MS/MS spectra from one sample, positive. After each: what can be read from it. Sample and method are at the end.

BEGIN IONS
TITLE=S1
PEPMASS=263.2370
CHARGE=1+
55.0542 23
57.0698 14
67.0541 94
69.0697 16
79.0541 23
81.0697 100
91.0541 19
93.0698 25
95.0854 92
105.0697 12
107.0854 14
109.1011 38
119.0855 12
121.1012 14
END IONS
Ion formula C18H31O+; adduct and structure open. Eluted at 12.4 min.
Annotated peaks: m/z 55.0542 C4H7+; m/z 57.0698 C4H9+; m/z 67.0541 C5H7+; m/z 69.0697 C5H9+; m/z 79.0541 C6H7+; m/z 81.0697 C6H9+; m/z 91.0541 C7H7+; m/z 93.0698 C7H9+; m/z 95.0854 C7H11+; m/z 105.0697 C8H9+; m/z 107.0854 C8H11+; m/z 109.1011 C8H13+; m/z 119.0855 C9H11+; m/z 121.1012 C9H13+

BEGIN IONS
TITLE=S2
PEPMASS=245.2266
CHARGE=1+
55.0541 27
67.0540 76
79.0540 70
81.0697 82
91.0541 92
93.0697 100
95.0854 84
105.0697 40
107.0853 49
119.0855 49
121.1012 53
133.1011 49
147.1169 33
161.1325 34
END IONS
Ion formula C18H29+; adduct and structure open. Eluted at 12.4 min.
Annotated peaks: m/z 55.0541 C4H7+; m/z 67.0540 C5H7+; m/z 79.0540 C6H7+; m/z 81.0697 C6H9+; m/z 91.0541 C7H7+; m/z 93.0697 C7H9+; m/z 95.0854 C7H11+; m/z 105.0697 C8H9+; m/z 107.0853 C8H11+; m/z 119.0855 C9H11+; m/z 121.1012 C9H13+; m/z 133.1011 C10H13+; m/z 147.1169 C11H15+ loss of C7H14; m/z 161.1325 C12H17+ loss of C6H12

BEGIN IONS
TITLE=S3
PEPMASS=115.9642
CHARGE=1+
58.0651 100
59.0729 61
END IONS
Unknown. Eluted at 12.7 min.

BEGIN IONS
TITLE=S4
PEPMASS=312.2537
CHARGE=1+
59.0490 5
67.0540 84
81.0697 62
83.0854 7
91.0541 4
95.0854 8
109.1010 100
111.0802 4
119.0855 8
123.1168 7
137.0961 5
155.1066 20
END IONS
Ion formula C18H34NO3+; adduct and structure open. Eluted at 13.2 min.
Annotated peaks: m/z 59.0490 C3H7O+; m/z 67.0540 C5H7+; m/z 81.0697 C6H9+; m/z 83.0854 C6H11+; m/z 91.0541 C7H7+; m/z 95.0854 C7H11+; m/z 109.1010 C8H13+; m/z 111.0802 C7H11O+; m/z 119.0855 C9H11+; m/z 123.1168 C9H15+; m/z 137.0961 C9H13O+; m/z 155.1066 C9H15O2+

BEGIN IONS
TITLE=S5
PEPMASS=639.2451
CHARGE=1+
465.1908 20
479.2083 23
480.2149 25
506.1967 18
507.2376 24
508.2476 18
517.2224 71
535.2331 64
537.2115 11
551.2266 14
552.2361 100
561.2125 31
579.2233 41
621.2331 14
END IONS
C35H35N4O8+; most likely C35H34N4O8 as [M+H]+. No structure assigned. Eluted at 13.3 min.
Annotated peaks: m/z 479.2083 C29H27N4O3+; m/z 506.1967 C32H28NO5+; m/z 508.2476 C33H34NO4+; m/z 537.2115 C31H29N4O5+; m/z 551.2266 C32H31N4O5+ loss of C3H4O3; m/z 561.2125 C33H29N4O5+ loss of C2H6O3; m/z 579.2233 C33H31N4O6+ loss of C2H4O2; m/z 621.2331 C35H33N4O7+ loss of H2O

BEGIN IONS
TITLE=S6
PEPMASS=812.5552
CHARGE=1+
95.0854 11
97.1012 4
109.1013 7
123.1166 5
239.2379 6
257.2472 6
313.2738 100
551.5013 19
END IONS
Head-group and chain ions give sulfoquinovosyldiacylglycerol: SQDG 16:0_16:0, C41H78O12S, [M+NH4]+. Eluted at 13.3 min.
Annotated peaks: m/z 95.0854 C7H11+; m/z 97.1012 C7H13+; m/z 109.1013 C8H13+; m/z 123.1166 C9H15+; m/z 257.2472 C16H33O2+; m/z 313.2738 C19H37O3+; m/z 551.5013 C35H67O4+

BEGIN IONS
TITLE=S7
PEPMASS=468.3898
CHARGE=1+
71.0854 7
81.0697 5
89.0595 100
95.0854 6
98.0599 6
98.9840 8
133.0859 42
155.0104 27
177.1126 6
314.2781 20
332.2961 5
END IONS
C24H54NO7+; most likely C24H50O7 as [M+NH4]+. No structure assigned. Eluted at 13.8 min.
Annotated peaks: m/z 71.0854 C5H11+; m/z 81.0697 C6H9+; m/z 95.0854 C7H11+
Chance of each structure for C24H50O7 [M+NH4]+: Hexaethylene glycol monododecyl ether, CCCCCCCCCCCCOCCOCCOCCOCCOCCOCCO, p=0.46; none of these, p=0.54

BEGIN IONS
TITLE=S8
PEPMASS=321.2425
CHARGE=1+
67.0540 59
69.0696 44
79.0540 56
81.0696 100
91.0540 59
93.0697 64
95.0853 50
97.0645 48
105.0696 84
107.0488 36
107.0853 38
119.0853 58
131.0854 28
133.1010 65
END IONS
C20H33O3+; most likely C20H32O3 as [M+H]+. No structure assigned. Eluted at 13.9 min.
Annotated peaks: m/z 67.0540 C5H7+; m/z 69.0696 C5H9+; m/z 79.0540 C6H7+; m/z 81.0696 C6H9+; m/z 91.0540 C7H7+; m/z 93.0697 C7H9+; m/z 95.0853 C7H11+; m/z 97.0645 C6H9O+; m/z 105.0696 C8H9+; m/z 107.0488 C7H7O+; m/z 107.0853 C8H11+; m/z 119.0853 C9H11+; m/z 131.0854 C10H11+; m/z 133.1010 C10H13+

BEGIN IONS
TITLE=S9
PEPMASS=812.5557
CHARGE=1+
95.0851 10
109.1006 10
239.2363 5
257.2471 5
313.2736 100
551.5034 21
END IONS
SQDG 16:0_16:0, C41H78O12S, [M+NH4]+; sulfoquinovosyldiacylglycerol by its class-specific fragments. Eluted at 14.2 min.
Annotated peaks: m/z 95.0851 C7H11+; m/z 109.1006 C8H13+; m/z 239.2363 C16H31O+; m/z 257.2471 C16H33O2+; m/z 313.2736 C19H37O3+; m/z 551.5034 C35H67O4+

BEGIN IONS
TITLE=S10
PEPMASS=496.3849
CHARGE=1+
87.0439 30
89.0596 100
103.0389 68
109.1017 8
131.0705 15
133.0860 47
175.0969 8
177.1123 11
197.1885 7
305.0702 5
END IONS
C25H54NO8+; most likely C25H50O8 as [M+NH4]+. No structure assigned. Class: Carboxylic acids and derivatives. Eluted at 14.2 min.
Annotated peaks: m/z 87.0439 C4H7O2+; m/z 89.0596 C4H9O2+; m/z 103.0389 C4H7O3+; m/z 109.1017 C8H13+; m/z 131.0705 C6H11O3+; m/z 133.0860 C6H13O3+; m/z 175.0969 C8H15O4+; m/z 177.1123 C8H17O4+
Chance of each structure for C25H50O8 [M+NH4]+: CCCCCCCCCCCCCOCCOCCOCCOCCOCCOCC(=O)O, p=0.07; CCCCCCCCCCCCCOC(=O)COCCOCCOCCOCCOCCO (in silico), p=0.03; none of these, p=0.90

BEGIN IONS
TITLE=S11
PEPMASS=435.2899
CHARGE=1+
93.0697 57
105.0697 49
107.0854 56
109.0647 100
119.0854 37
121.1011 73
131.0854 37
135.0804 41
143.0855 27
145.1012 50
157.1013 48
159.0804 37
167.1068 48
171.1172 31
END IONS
Ion formula C29H39O3+; adduct and structure open. Eluted at 14.2 min.
Annotated peaks: m/z 93.0697 C7H9+; m/z 105.0697 C8H9+; m/z 107.0854 C8H11+; m/z 109.0647 C7H9O+; m/z 119.0854 C9H11+; m/z 121.1011 C9H13+; m/z 131.0854 C10H11+; m/z 135.0804 C9H11O+; m/z 143.0855 C11H11+; m/z 145.1012 C11H13+; m/z 157.1013 C12H13+; m/z 159.0804 C11H11O+; m/z 167.1068 C10H15O2+; m/z 171.1172 C13H15+

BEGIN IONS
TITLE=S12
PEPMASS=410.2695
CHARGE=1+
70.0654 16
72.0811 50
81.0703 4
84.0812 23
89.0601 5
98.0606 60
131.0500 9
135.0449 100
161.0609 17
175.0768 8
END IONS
C26H36NO3+; most likely C26H35NO3 as [M+H]+. No structure assigned. Eluted at 14.4 min.
Annotated peaks: m/z 70.0654 C4H8N+; m/z 72.0811 C4H10N+; m/z 81.0703 C6H9+; m/z 84.0812 C5H10N+; m/z 98.0606 C5H8NO+; m/z 135.0449 C8H7O2+
Chance of each structure for C26H35NO3 [M+H]+: O=C(C=CC=CCCCCCCCCC=Cc1ccc2c(c1)OCO2)N1CCCC1 (in silico), p=0.21; none of these, p=0.79

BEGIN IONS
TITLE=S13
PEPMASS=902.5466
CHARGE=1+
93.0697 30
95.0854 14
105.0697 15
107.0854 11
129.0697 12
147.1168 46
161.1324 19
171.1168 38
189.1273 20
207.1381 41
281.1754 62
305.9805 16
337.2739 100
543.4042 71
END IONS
C46H80NO16+; most likely C46H76O16 as [M+NH4]+. No structure assigned. Eluted at 14.6 min.
Annotated peaks: m/z 93.0697 C7H9+; m/z 95.0854 C7H11+; m/z 105.0697 C8H9+; m/z 107.0854 C8H11+; m/z 129.0697 C10H9+; m/z 147.1168 C11H15+; m/z 161.1324 C12H17+; m/z 171.1168 C13H15+; m/z 189.1273 C13H17O+; m/z 207.1381 C13H19O2+; m/z 281.1754 C16H25O4+; m/z 337.2739 C21H37O3+; m/z 543.4042 C34H55O5+

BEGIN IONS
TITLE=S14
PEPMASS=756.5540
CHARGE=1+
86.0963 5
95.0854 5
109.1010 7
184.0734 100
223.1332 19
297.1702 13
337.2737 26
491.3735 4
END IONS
PC 34:3, C42H78NO8P, [M+H]+; phosphatidylcholine by its class-specific fragments. Eluted at 14.8 min.
Annotated peaks: m/z 86.0963 C5H12N+; m/z 95.0854 C7H11+; m/z 109.1010 C8H13+; m/z 184.0734 C5H15NO4P+; m/z 223.1332 C13H19O3+; m/z 297.1702 C16H25O5+; m/z 337.2737 C21H37O3+; m/z 491.3735 C30H51O5+

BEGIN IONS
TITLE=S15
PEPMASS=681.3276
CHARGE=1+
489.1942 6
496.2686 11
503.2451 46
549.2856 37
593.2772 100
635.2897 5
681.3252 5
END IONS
Unassigned. Eluted at 14.8 min.

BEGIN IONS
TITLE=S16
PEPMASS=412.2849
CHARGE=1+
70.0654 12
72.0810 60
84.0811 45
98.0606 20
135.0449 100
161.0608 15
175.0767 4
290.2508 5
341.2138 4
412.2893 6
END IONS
C26H38NO3+; most likely C26H37NO3 as [M+H]+. No structure assigned. Eluted at 14.8 min.
Annotated peaks: m/z 70.0654 C4H8N+; m/z 72.0810 C4H10N+; m/z 84.0811 C5H10N+; m/z 98.0606 C5H8NO+; m/z 135.0449 C8H7O2+
Chance of each structure for C26H37NO3 [M+H]+: O=C(C=CC=CCCCCCCCCCCc1ccc2c(c1)OCO2)N1CCCC1 (in silico), p=0.18; none of these, p=0.82

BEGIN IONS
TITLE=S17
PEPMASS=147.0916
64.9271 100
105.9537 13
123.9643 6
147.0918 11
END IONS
No confident match or formula. Eluted at 15.3 min.

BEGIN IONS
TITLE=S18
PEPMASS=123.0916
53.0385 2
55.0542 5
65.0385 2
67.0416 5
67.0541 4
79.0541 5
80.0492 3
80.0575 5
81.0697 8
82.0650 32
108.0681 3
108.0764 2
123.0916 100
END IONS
No confident match or formula. Eluted at 15.4 min.

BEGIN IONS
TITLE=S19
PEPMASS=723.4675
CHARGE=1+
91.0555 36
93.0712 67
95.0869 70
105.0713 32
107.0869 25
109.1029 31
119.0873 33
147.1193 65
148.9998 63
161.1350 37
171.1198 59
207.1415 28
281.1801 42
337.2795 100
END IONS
No confident match or formula. Eluted at 15.4 min.

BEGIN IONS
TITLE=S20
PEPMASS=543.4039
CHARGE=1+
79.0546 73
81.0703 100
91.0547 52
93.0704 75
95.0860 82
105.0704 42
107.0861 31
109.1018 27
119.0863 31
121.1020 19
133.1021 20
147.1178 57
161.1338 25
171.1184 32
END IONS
Ion formula C34H55O5+; adduct and structure open. Eluted at 15.4 min.
Annotated peaks: m/z 79.0546 C6H7+; m/z 81.0703 C6H9+; m/z 91.0547 C7H7+; m/z 93.0704 C7H9+; m/z 95.0860 C7H11+; m/z 105.0704 C8H9+; m/z 107.0861 C8H11+; m/z 109.1018 C8H13+; m/z 119.0863 C9H11+; m/z 121.1020 C9H13+

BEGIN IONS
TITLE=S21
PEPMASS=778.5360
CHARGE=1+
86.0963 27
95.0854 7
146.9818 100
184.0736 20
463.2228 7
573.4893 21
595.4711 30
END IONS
C42H78NNaO8P+; most likely C42H78NO8P as [M+Na]+. No structure assigned. Eluted at 15.5 min.
Annotated peaks: m/z 86.0963 C5H12N+; m/z 95.0854 C7H11+; m/z 146.9818 C2H5NaO4P+; m/z 463.2228 C23H37NaO6P+

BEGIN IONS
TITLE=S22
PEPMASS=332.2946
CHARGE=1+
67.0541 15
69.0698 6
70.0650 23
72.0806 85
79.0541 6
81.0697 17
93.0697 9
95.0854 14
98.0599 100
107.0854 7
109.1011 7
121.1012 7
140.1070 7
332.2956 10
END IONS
Ion formula C22H38NO+; adduct and structure open. Eluted at 15.5 min.
Annotated peaks: m/z 67.0541 C5H7+; m/z 69.0698 C5H9+; m/z 70.0650 C4H8N+; m/z 72.0806 C4H10N+; m/z 79.0541 C6H7+; m/z 81.0697 C6H9+; m/z 93.0697 C7H9+; m/z 95.0854 C7H11+; m/z 98.0599 C5H8NO+; m/z 107.0854 C8H11+; m/z 109.1011 C8H13+; m/z 121.1012 C9H13+; m/z 140.1070 C8H14NO+; m/z 332.2956 C22H38NO+ (precursor)

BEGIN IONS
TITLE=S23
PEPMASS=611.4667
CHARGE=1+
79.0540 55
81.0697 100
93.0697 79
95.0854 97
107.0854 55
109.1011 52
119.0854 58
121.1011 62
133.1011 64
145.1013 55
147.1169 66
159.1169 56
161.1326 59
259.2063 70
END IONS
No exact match. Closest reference: DG 36:6 ([M+H]+ 613.4827), shifted by -2.0157 (-H2). Likely C39H62O5, observed as [M+H]+. Most simply two fewer hydrogens (one more ring or double bond), position undetermined. The scaffold is a hypothesis. Eluted at 15.8 min.
Annotated peaks: m/z 79.0540 C6H7+; m/z 81.0697 C6H9+; m/z 93.0697 C7H9+; m/z 95.0854 C7H11+; m/z 107.0854 C8H11+; m/z 109.1011 C8H13+; m/z 119.0854 C9H11+; m/z 121.1011 C9H13+; m/z 133.1011 C10H13+; m/z 145.1013 C11H13+; m/z 147.1169 C11H15+; m/z 159.1169 C12H15+; m/z 161.1326 C12H17+; m/z 259.2063 C18H27O+

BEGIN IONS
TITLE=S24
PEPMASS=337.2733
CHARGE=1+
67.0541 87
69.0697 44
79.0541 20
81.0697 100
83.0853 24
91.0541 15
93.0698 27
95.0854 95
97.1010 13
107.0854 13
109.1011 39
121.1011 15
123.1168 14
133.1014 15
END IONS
[M+H-H2O]+ of MG 18:2, C21H38O4. Eluted at 15.9 min.
Annotated peaks: m/z 67.0541 C5H7+; m/z 69.0697 C5H9+; m/z 79.0541 C6H7+; m/z 81.0697 C6H9+; m/z 83.0853 C6H11+; m/z 91.0541 C7H7+; m/z 93.0698 C7H9+; m/z 95.0854 C7H11+; m/z 97.1010 C7H13+; m/z 107.0854 C8H11+; m/z 109.1011 C8H13+; m/z 121.1011 C9H13+; m/z 123.1168 C9H15+; m/z 133.1014 C10H13+

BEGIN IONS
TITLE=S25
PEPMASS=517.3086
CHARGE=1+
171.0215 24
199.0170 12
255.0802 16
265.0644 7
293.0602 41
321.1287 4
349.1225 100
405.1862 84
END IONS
Unassigned. Eluted at 16.2 min.

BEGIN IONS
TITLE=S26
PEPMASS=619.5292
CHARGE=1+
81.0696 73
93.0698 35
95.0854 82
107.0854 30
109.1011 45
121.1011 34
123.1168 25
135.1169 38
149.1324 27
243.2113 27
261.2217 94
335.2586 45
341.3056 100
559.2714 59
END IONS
C39H71O5+; most likely C39H70O5 as [M+H]+. No structure assigned. Class: Glycerolipids. Eluted at 16.3 min.
Annotated peaks: m/z 81.0696 C6H9+; m/z 93.0698 C7H9+; m/z 95.0854 C7H11+; m/z 107.0854 C8H11+; m/z 109.1011 C8H13+; m/z 121.1011 C9H13+; m/z 123.1168 C9H15+; m/z 135.1169 C10H15+; m/z 149.1324 C11H17+; m/z 243.2113 C18H27+; m/z 261.2217 C18H29O+; m/z 335.2586 C21H35O3+; m/z 341.3056 C21H41O3+

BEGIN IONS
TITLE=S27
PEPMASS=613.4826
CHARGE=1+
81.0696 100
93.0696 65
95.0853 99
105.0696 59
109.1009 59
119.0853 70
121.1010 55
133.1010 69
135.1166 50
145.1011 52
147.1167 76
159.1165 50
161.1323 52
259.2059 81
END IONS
Ion formula C39H65O5+; adduct and structure open. Eluted at 16.4 min.
Annotated peaks: m/z 81.0696 C6H9+; m/z 93.0696 C7H9+; m/z 95.0853 C7H11+; m/z 105.0696 C8H9+; m/z 109.1009 C8H13+; m/z 119.0853 C9H11+; m/z 121.1010 C9H13+; m/z 133.1010 C10H13+; m/z 135.1166 C10H15+; m/z 145.1011 C11H13+; m/z 147.1167 C11H15+; m/z 159.1165 C12H15+; m/z 161.1323 C12H17+; m/z 259.2059 C18H27O+

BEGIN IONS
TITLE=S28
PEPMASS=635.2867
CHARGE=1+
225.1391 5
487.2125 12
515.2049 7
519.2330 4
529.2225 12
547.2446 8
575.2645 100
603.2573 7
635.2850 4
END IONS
C37H39N4O6+; most likely C37H38N4O6 as [M+H]+. No structure assigned. Eluted at 16.4 min.
Annotated peaks: m/z 225.1391 C15H17N2+; m/z 529.2225 C33H29N4O3+; m/z 575.2645 C35H35N4O4+ loss of C2H4O2; m/z 603.2573 C36H35N4O5+ loss of CH4O; m/z 635.2850 C37H39N4O6+ (precursor)

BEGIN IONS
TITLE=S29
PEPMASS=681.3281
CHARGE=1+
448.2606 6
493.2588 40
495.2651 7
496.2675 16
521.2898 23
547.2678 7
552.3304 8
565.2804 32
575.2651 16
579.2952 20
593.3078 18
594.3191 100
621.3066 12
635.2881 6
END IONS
No annotation. Eluted at 16.5 min.

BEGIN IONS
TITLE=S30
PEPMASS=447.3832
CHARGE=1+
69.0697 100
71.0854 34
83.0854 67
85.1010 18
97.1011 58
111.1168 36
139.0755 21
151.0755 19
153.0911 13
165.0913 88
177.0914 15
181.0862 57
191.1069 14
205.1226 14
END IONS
C29H51O3+; most likely C29H50O3 as [M+H]+. No structure assigned. Eluted at 16.6 min.
Annotated peaks: m/z 69.0697 C5H9+; m/z 71.0854 C5H11+; m/z 83.0854 C6H11+; m/z 85.1010 C6H13+; m/z 97.1011 C7H13+; m/z 111.1168 C8H15+; m/z 139.0755 C8H11O2+; m/z 151.0755 C9H11O2+; m/z 153.0911 C9H13O2+; m/z 165.0913 C10H13O2+; m/z 177.0914 C11H13O2+; m/z 181.0862 C10H13O3+; m/z 191.1069 C12H15O2+; m/z 205.1226 C13H17O2+
Chance of each structure for C29H50O3 [M+H]+: Tocopherylquinone, CC1=C(C)C(=O)C(CCC(C)(O)CCCC(C)CCCC(C)CCCC(C)C)=C(C)C1=O, p=0.28; Cc1c(O)c(C)c2c(c1CO)OC(C)(CCCC(C)CCCC(C)CCCC(C)C)CC2, p=0.13; CC1=C(C)C2(O)OC(C)(CCCC(C)CCCC(C)CCCC(C)C)CCC2=C(C)C1=O, p=0.08; Cc1c(C)c2c(c(C)c1OO)CCC(C)(CCCC(C)CCCC(C)CCCC(C)C)O2, p=0.07; CC1=C(C)C2=C(CCC(C)(CCCC(C)CCCC(C)CCCC(C)C)O2)C(C)(O)C1=O, p=0.07; none of these, p=0.37

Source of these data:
Sample origin: Piper
MS platform: Orbitrap ID-X
Preparation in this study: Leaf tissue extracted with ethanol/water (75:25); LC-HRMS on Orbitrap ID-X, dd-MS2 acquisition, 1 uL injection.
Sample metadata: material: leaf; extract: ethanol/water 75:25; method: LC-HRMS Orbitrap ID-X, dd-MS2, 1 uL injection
Title: Piper Plants LC-HRMS Screening
MassIVE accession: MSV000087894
